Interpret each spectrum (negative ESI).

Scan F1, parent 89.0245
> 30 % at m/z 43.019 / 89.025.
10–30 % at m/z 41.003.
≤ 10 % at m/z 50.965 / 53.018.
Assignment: The ion is C3H5O3-. Estimated probability 1.00. Elutes at 6.2 min. Energy setting: 77.
Peak assignments: 89.025 C3H5O3- (precursor); 43.019 C2H3O- (loss of CH2O2); 41.003 C2HO- (loss of CH4O2)

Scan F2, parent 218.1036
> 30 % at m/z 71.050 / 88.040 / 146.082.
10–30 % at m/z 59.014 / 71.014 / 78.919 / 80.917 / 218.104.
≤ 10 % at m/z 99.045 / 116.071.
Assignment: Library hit: pantothenic acid; C9H17NO5; [M-H]-; CC(C)(CO)C(O)C(=O)NCCC(=O)O. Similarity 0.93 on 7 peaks. Elutes at 6.2 min. Energy setting: 77.
Peak assignments: 218.104 C9H16NO5- (precursor); 146.082 C6H12NO3- (loss of C3H4O2); 116.071 C5H10NO2-; 99.045 C5H7O2-; 88.040 C3H6NO2-; 71.050 C4H7O-; 71.014 C3H3O2-; 59.014 C2H3O2- acetate or sugar cross-ring ion

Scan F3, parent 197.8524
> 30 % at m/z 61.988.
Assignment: Unknown. Elutes at 6.2 min. Energy setting: 77.

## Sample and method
Source: Escherichia coli
MS platform: Thermo Orbitrap Exploris 240
Time: 2 h
Treatment: untreated growth control
Strain: clinical isolate
Material: bacterial cell pellet
Sample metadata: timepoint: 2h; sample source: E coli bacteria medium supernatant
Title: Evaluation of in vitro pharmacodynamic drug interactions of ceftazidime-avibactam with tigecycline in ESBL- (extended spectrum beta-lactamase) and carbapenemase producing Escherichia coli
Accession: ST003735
